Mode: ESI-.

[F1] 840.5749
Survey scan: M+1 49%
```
[78.9573,86]
[100.9324,25]
[115.9192,51]
[152.9948,58] <C3H6O5P->
[158.9744,107]
[230.8309,23]
[246.0801,22]
[277.2163,89] <C18H29O2->
[339.3267,180] <C22H43O2->
[413.2110,113] <C28H29O3->
[449.2514,23]
[475.3183,439] <C25H48O6P->
[476.4326,24]
[493.3282,139] <C25H50O7P->
[753.5428,999] <C43H78O8P- loss of C3H5NO2>
[767.8061,26]
[840.5795,290] <C46H83NO10P- (precursor)>
```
Likely formula C46H84NO10P ([M-H]-, ion C46H83NO10P-). Class: Glycerophospholipids. tR 17.3 min. Collision energy 21.5.

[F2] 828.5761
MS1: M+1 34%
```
[78.9575,64]
[89.0228,52]
[113.0227,39]
[119.0334,66]
[152.9943,74]
[214.9897,25]
[240.2080,25]
[242.1696,26]
[279.2324,69] <C18H31O2->
[325.3107,149] <C21H41O2->
[343.7735,27]
[345.9161,29]
[410.3626,116] <C25H48NO3->
[415.2264,102] <C28H31O3->
[461.3045,453] <C24H46O6P->
[479.3132,142] <C24H48O7P->
[670.0921,30]
[741.5450,999] <C42H78O8P- loss of C3H5NO2>
```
Likely formula C45H84NO10P ([M-H]-, ion C45H83NO10P-). Class: Glycerophospholipids. tR 17.6 min. Collision energy 21.5.

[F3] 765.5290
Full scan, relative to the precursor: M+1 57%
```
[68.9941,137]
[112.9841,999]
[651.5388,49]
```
Unassigned. tR 17.6 min. Collision energy 21.5.

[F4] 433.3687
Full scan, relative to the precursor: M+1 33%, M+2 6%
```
[70.0686,17]
[70.0728,55]
[100.0012,6]
[389.3782,82] <C27H49O- loss of CO2>
[389.6577,8]
[391.3609,7]
[433.3685,999] <C28H49O3- (precursor)>
```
Likely formula C28H50O3 ([M-H]-, ion C28H49O3-). tR 17.6 min. Collision energy 21.5.
Candidates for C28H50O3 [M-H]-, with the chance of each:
- 4-hydroxy-6-tricosylpyran-2-one, CCCCCCCCCCCCCCCCCCCCCCCc1cc(O)cc(=O)o1: 0.25
- CCCCCCCCCCCCCCCCCCCCCCCCC1=CC(=O)OC1=O (in silico): 0.03
- other: 0.72

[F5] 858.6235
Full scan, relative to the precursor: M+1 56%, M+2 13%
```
[99.0328,33]
[279.2330,684] <C18H31O2->
[311.2962,205]
[701.0784,34]
[761.9056,35]
[798.6013,999] <C45H85NO8P- loss of C2H4O2>
[806.3475,37]
```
PC 18:2_20:0, C46H88NO8P, [M+HCOO]-; phosphatidylcholine by its class-specific fragments. tR 17.6 min. Collision energy 21.5.

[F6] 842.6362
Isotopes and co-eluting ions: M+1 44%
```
[59.0122,66]
[89.0228,154]
[101.0230,67]
[113.0228,55]
[119.0331,104]
[158.9734,49]
[179.0548,100]
[248.7557,30]
[310.1218,34]
[616.5680,164] <C40H74NO3->
[634.5749,76]
[681.1949,43]
[796.6305,999] <C46H86NO9- loss of CH2O2>
```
The ion is C47H88NO11-. Class: Sphingolipids. tR 17.7 min. Collision energy 21.5.

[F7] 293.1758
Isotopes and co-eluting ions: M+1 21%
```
[55.9394,129]
[112.9839,155]
[221.1542,867] <C14H21O2- loss of C3H4O2>
[236.1051,999] <C13H16O4-•>
[260.8773,274]
[263.8793,122]
[293.1768,679] <C17H25O4- (precursor)>
```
Likely formula C17H26O4 ([M-H]-, ion C17H25O4-). tR 17.9 min. Collision energy 21.5.
Candidates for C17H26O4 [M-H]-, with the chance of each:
- CC(C)(C)C1=CC(O)(CCC(=O)O)C=C(C(C)(C)C)C1=O: 0.36
- CCOC(=O)C1=CC(O)(C(C)(C)C)C(=O)C(C(C)(C)C)=C1: 0.04
- (3,5-ditert-butyl-4-hydroxyphenyl) 3-hydroxypropanoate, CC(C)(C)c1cc(OC(=O)CCO)cc(C(C)(C)C)c1O: 0.04
- other: 0.56

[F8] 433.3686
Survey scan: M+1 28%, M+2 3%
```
[70.0711,68]
[162.0872,6]
[389.3791,80] <C27H49O- loss of CO2>
[433.3684,999] <C28H49O3- (precursor)>
```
The ion is C28H49O3-. tR 18.0 min. Collision energy 21.5.

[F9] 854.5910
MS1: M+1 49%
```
[94.9768,47]
[158.9749,58]
[277.2180,107] <C18H29O2->
[328.7542,45]
[353.3433,153]
[413.2114,92] <C28H29O3->
[489.3368,371] <C29H48NO3P-•>
[507.3476,109] <C29H50NO4P-•>
[767.5593,999] <C44H80O8P- loss of C3H5NO2>
[854.5898,259] <C47H85NO10P- (precursor)>
```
Likely formula C47H86NO10P ([M-H]-, ion C47H85NO10P-). Class: Glycerophospholipids. tR 18.1 min. Collision energy 21.5.

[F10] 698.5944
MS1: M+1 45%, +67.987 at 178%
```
[67.0715,32]
[124.9174,32]
[548.5112,39]
[571.1774,37]
[652.5884,999] <C40H78NO5- loss of CH2O2>
```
The ion is C41H80NO7-. Class: Sphingolipids. tR 18.2 min. Collision energy 21.5.

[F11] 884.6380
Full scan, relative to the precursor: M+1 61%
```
[141.9549,33]
[183.8068,30]
[277.2171,819] <C18H29O2->
[339.3257,251] <C22H43O2->
[564.4093,37]
[734.2745,32]
[824.6173,999] <C47H87NO8P- loss of C2H4O2>
```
[M+HCOO]- of PC 18:3_22:0, C48H90NO8P (rule-based lipid annotation). tR 18.2 min. Collision energy 21.5.

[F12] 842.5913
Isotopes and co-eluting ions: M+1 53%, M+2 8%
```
[77.8859,30]
[78.9574,73]
[83.9530,43]
[110.9060,32]
[111.9475,29]
[152.9951,61] <C3H6O5P->
[158.9746,45]
[279.2336,103] <C18H31O2->
[319.0710,33]
[339.3248,162]
[415.2259,135] <C21H36O6P->
[475.3198,492] <C25H48O6P->
[493.3332,145] <C28H48NO4P-•>
[517.7822,34]
[755.5605,999] <C43H80O8P- loss of C3H5NO2>
[842.5902,419] <C46H85NO10P- (precursor)>
```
Likely formula C46H86NO10P ([M-H]-, ion C46H85NO10P-). Class: Glycerophospholipids. tR 18.3 min. Collision energy 21.5.

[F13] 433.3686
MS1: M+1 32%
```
[61.0901,6]
[206.1061,6]
[214.0278,6]
[266.8279,6]
[274.8171,6]
[385.2940,7]
[389.3782,74] <C27H49O- loss of CO2>
[391.3606,9]
[413.9483,7]
[421.8304,8]
[433.3684,999] <C28H49O3- (precursor)>
```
The ion is C28H49O3-. tR 18.3 min. Collision energy 21.5.

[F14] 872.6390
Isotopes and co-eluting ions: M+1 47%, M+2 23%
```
[218.0359,34]
[279.2328,660] <C18H31O2->
[325.3105,190] <C21H41O2->
[384.3767,35]
[443.7942,40]
[495.7211,39]
[550.3858,56] <C28H57NO7P->
[812.6178,999] <C46H87NO8P- loss of C2H4O2>
```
Level 3: PC 18:2_21:0 | C47H90NO8P | [M+HCOO]-. Double-bond positions are not determined. tR 18.5 min. Collision energy 21.5.

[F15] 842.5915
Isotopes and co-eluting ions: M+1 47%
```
[70.9238,36]
[78.9563,50]
[83.9524,68]
[152.9947,68] <C3H6O5P->
[279.2326,77] <C18H31O2->
[339.3264,160] <C22H43O2->
[415.2255,107] <C21H36O6P->
[475.3191,485] <C25H48O6P->
[493.3300,129] <C25H50O7P->
[755.5595,999] <C43H80O8P- loss of C3H5NO2>
[842.5921,372] <C46H85NO10P- (precursor)>
```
Likely formula C46H86NO10P ([M-H]-, ion C46H85NO10P-). Class: Glycerophospholipids. tR 18.7 min. Collision energy 21.5.

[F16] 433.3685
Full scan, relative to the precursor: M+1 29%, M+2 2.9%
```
[66.0395,6]
[76.8928,5]
[341.1054,7]
[389.3790,74] <C27H49O- loss of CO2>
[391.3602,9]
[433.3685,999] <C28H49O3- (precursor)>
```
The ion is C28H49O3-. tR 18.7 min. Collision energy 21.5.

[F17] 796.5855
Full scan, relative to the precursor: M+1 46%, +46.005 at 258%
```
[115.9193,25]
[158.9741,94]
[277.1858,28]
[277.2170,999] <C18H29O2->
[339.3269,329] <C22H43O2->
[518.3652,24]
[536.3694,93]
[796.5861,579] <C45H83NO8P- (precursor)>
```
phosphatidylethanolamine; PE 18:3_22:0; C45H84NO8P; [M-H]-. Double-bond positions are not determined. tR 18.8 min. Collision energy 21.5.

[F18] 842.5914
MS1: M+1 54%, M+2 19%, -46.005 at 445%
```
[70.9218,46]
[70.9259,67]
[78.9575,55]
[82.9238,21]
[83.9531,39]
[152.9947,81] <C3H6O5P->
[279.2329,95] <C18H31O2->
[339.3270,185] <C22H43O2->
[357.2260,22]
[415.2245,117] <C21H36O6P->
[475.3192,489] <C25H48O6P->
[493.3287,124] <C25H50O7P->
[512.2636,21]
[755.5592,999] <C43H80O8P- loss of C3H5NO2>
[842.5859,302] <C46H85NO10P- (precursor)>
```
The ion is C46H85NO10P-. Class: Glycerophospholipids. tR 18.8 min. Collision energy 21.5.

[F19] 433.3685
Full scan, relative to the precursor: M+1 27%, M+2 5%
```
[263.2949,7]
[267.9531,6]
[353.9307,6]
[389.3784,74] <C27H49O- loss of CO2>
[391.3590,9]
[402.6741,6]
[433.3684,999] <C28H49O3- (precursor)>
```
The ion is C28H49O3-. tR 18.9 min. Collision energy 21.5.

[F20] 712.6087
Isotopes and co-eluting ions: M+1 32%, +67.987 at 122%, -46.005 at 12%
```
[74.0688,56]
[94.8926,29]
[282.0253,29]
[353.0489,31]
[383.0305,32]
[398.8145,30]
[439.3625,32]
[666.6046,999] <C41H80NO5- loss of CH2O2>
```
The ion is C42H82NO7-. Class: Sphingolipids. tR 19.0 min. Collision energy 21.5.

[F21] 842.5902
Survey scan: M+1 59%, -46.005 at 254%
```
[70.9245,271]
[78.9576,55]
[83.9533,66]
[152.9947,88] <C3H6O5P->
[279.2326,85] <C18H31O2->
[305.1884,49] <C15H30O4P->
[339.3278,158]
[415.2260,214] <C21H36O6P->
[475.3189,463] <C25H48O6P->
[493.3257,143]
[514.4955,56]
[755.5596,999] <C43H80O8P- loss of C3H5NO2>
[842.5844,360] <C46H85NO10P- (precursor)>
```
The ion is C46H85NO10P-. Class: Glycerophospholipids. tR 19.0 min. Collision energy 21.5.

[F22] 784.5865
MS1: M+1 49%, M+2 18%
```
[115.9193,27]
[158.9743,102]
[279.2327,999] <C18H31O2->
[325.3111,308] <C21H41O2->
[522.3575,65] <C26H53NO7P->
[784.5859,491] <C44H83NO8P- (precursor)>
```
[M-H]- of PE 18:2_21:0, C44H84NO8P (rule-based lipid annotation). tR 19.1 min. Collision energy 21.5.

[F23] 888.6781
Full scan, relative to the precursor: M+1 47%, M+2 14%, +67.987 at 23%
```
[71.0123,72]
[89.0228,232]
[101.0228,78]
[113.0228,85]
[119.0333,147]
[143.0331,43]
[149.0450,41] <C5H9O5->
[179.0548,159]
[219.1393,57] <C14H19O2->
[319.0975,45] <C20H15O4->
[340.1325,39]
[438.3956,384] <C27H52NO3->
[680.6234,74]
[842.6714,999] <C48H92NO10- loss of CH2O2>
```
The ion is C49H94NO12-. tR 19.1 min. Collision energy 21.5.

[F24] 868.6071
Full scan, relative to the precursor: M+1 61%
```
[78.9573,63]
[88.9490,28]
[152.9943,57]
[174.2180,31]
[263.0769,32]
[277.2180,82]
[318.9235,32]
[367.3567,159] <C24H47O2->
[413.2094,143] <C21H34O6P->
[462.6575,32]
[503.3517,449] <C30H50NO3P-•>
[521.3605,173] <C27H54O7P->
[539.5193,37]
[590.2383,35]
[781.5762,999] <C45H82O8P- loss of C3H5NO2>
[833.6622,46]
[868.6093,267] <C48H87NO10P- (precursor)>
```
Likely formula C48H88NO10P ([M-H]-, ion C48H87NO10P-). Class: Glycerophospholipids. tR 19.3 min. Collision energy 21.5.

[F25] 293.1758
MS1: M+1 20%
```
[221.1546,584] <C14H21O2- loss of C3H4O2>
[236.1049,999] <C13H16O4-•>
[260.8753,152]
[293.1768,534] <C17H25O4- (precursor)>
```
Likely formula C17H26O4 ([M-H]-, ion C17H25O4-). tR 19.3 min. Collision energy 21.5.
Candidates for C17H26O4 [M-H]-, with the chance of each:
- CC(C)(C)C1=CC(O)(CCC(=O)O)C=C(C(C)(C)C)C1=O: 0.37
- CCOC(=O)C1=CC(O)(C(C)(C)C)C(=O)C(C(C)(C)C)=C1: 0.04
- (3,5-ditert-butyl-4-hydroxyphenyl) 3-hydroxypropanoate, CC(C)(C)c1cc(OC(=O)CCO)cc(C(C)(C)C)c1O: 0.04
- other: 0.55

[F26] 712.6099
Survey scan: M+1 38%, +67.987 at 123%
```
[74.0651,32]
[74.0687,52]
[273.9620,31]
[666.4917,42]
[666.6042,999] <C41H80NO5- loss of CH2O2>
```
The ion is C42H82NO7-. Class: Sphingolipids. tR 19.4 min. Collision energy 21.5.

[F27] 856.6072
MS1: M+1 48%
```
[96.0428,31]
[152.9948,76] <C3H6O5P->
[279.2321,66] <C18H31O2->
[353.3430,131] <C23H45O2->
[415.2268,117] <C28H31O3->
[489.3351,485] <C26H50O6P->
[507.3461,110] <C26H52O7P->
[769.4406,76]
[769.5740,999] <C44H82O8P- loss of C3H5NO2>
[856.6092,287] <C47H87NO10P- (precursor)>
```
Likely formula C47H88NO10P ([M-H]-, ion C47H87NO10P-). Class: Glycerophospholipids. tR 19.5 min. Collision energy 21.5.

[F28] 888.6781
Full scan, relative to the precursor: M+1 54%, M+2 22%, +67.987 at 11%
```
[71.0123,29]
[89.0227,193]
[101.0229,109]
[113.0230,58]
[119.0337,142]
[131.0338,37]
[143.0340,56] <C6H7O4->
[161.0447,47] <C6H9O5->
[179.0546,135]
[217.0772,21]
[270.0543,23]
[383.3537,42] <C24H47O3->
[438.3944,251] <C27H52NO3->
[650.0707,23]
[662.6083,38]
[680.6171,39]
[842.6718,999] <C48H92NO10- loss of CH2O2>
[878.5156,22]
```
The ion is C49H94NO12-. Class: Sphingolipids. tR 19.5 min. Collision energy 21.5.

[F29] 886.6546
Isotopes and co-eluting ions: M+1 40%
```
[126.9218,35]
[273.9518,36]
[279.2327,716] <C18H31O2->
[339.3263,242] <C22H43O2->
[672.3498,42]
[826.6328,999] <C47H89NO8P- loss of C2H4O2>
```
Head-group and chain ions give phosphatidylcholine: PC 18:2_22:0, C48H92NO8P, [M+HCOO]-. tR 19.6 min. Collision energy 21.5.

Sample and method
Organism: Solanum lycopersicum
MS platform: Thermo Q Exactive Plus Orbitrap
Study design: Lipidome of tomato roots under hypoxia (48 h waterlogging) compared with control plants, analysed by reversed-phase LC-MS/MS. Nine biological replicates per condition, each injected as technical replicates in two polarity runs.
Method: C30 reversed phase, negative mode
Extract: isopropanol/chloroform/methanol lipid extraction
Material: roots
Strain: Moneymaker
Treatment: hypoxia (48 h waterlogging)
Project: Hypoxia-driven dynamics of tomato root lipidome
